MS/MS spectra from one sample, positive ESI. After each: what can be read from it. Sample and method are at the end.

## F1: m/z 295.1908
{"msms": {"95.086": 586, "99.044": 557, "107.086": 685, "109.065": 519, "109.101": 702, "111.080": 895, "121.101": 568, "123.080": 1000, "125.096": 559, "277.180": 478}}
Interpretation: Ion formula C17H27O4+; adduct and structure open. Estimated probability 0.99. RT 9.4 min.
Fragment ions: 95.086 C7H11+ | 99.044 C5H7O2+ | 107.086 C8H11+ | 109.065 C7H9O+ | 109.101 C8H13+ | 111.080 C7H11O+ | 125.096 C8H13O+ | 277.180 C17H25O3+ (loss of H2O)

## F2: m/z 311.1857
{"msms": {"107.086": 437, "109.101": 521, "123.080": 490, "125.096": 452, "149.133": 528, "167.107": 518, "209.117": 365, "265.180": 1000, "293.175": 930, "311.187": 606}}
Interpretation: Ion formula C17H27O5+; adduct and structure open. Estimated probability 0.97. RT 9.4 min.
Fragment ions: 107.086 C8H11+ | 109.101 C8H13+ | 125.096 C8H13O+ | 149.133 C11H17+ | 167.107 C10H15O2+ | 209.117 C12H17O3+ | 265.180 C16H25O3+ (loss of CH2O2) | 293.175 C17H25O4+ (loss of H2O) | 311.187 C17H27O5+ precursor

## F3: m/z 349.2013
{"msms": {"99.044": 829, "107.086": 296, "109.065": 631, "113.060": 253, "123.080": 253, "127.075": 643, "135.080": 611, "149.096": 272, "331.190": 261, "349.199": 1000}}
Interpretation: Ion formula C20H29O5+; adduct and structure open. Estimated probability 0.99. RT 9.4 min.
Fragment ions: 99.044 C5H7O2+ | 107.086 C8H11+ | 109.065 C7H9O+ | 113.060 C6H9O2+ | 127.075 C7H11O2+ | 331.190 C20H27O4+ (loss of H2O) | 349.199 C20H29O5+ precursor

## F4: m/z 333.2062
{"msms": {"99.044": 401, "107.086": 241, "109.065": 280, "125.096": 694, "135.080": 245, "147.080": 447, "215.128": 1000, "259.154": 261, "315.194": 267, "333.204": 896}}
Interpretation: Not annotated. RT 9.4 min.

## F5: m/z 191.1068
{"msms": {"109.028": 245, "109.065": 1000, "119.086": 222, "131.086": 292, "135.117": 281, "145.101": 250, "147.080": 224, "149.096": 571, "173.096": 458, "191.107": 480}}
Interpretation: Ion formula C12H15O2+; adduct and structure open. Estimated probability 1.00. RT 9.4 min.
Fragment ions: 109.028 C6H5O2+ (loss of C6H10) | 109.065 C7H9O+ (loss of C5H6O) | 119.086 C9H11+ (loss of C3H4O2) | 131.086 C10H11+ (loss of C2H4O2) | 135.117 C10H15+ (loss of C2O2) | 147.080 C10H11O+ (loss of C2H4O) | 173.096 C12H13O+ (loss of H2O) | 191.107 C12H15O2+ precursor

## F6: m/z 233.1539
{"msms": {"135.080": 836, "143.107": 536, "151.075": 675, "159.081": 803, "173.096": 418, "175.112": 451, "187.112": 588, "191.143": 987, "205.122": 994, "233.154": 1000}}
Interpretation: Ion formula C15H21O2+; adduct and structure open. Estimated probability 1.00. RT 9.5 min.
Fragment ions: 143.107 C8H15O2+ (loss of C7H6) | 151.075 C9H11O2+ (loss of C6H10) | 159.081 C11H11O+ (loss of C4H10O) | 173.096 C12H13O+ (loss of C3H8O) | 175.112 C12H15O+ (loss of C3H6O) | 187.112 C13H15O+ (loss of C2H6O) | 191.143 C13H19O+ (loss of C2H2O) | 205.122 C13H17O2+ (loss of C2H4) | 233.154 C15H21O2+ precursor

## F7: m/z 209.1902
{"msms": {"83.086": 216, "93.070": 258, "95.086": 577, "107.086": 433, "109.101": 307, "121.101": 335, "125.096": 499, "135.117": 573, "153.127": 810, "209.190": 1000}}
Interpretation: Ion formula C14H25O+; adduct and structure open. Estimated probability 1.00. RT 9.5 min.
Fragment ions: 83.086 C6H11+ | 93.070 C7H9+ | 95.086 C7H11+ | 107.086 C8H11+ | 109.101 C8H13+ | 125.096 C8H13O+ (loss of C6H12) | 135.117 C10H15+ (loss of C4H10O) | 153.127 C10H17O+ (loss of C4H8) | 209.190 C14H25O+ precursor

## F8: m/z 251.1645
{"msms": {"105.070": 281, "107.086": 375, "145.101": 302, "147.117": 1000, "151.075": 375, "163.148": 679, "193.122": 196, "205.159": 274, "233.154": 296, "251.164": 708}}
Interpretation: C15H23O3+; most likely C15H22O3 as [M+H]+. No structure assigned. Estimated probability 0.88. RT 9.5 min.
Fragment ions: 105.070 C8H9+ | 107.086 C8H11+ | 147.117 C11H15+ | 151.075 C9H11O2+ | 163.148 C12H19+ (loss of C3H4O3) | 193.122 C12H17O2+ (loss of C3H6O) | 205.159 C14H21O+ (loss of CH2O2) | 233.154 C15H21O2+ (loss of H2O) | 251.164 C15H23O3+ precursor

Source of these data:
Source given for the study: environmental samples
Instrument: Q Exactive
Preparation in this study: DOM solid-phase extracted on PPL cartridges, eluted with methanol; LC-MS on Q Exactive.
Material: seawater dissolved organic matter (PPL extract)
Extract: PPL solid-phase extraction, methanol
Setting: water depth 12 m
Dataset: DOM - Patagonia Fjord
Tags: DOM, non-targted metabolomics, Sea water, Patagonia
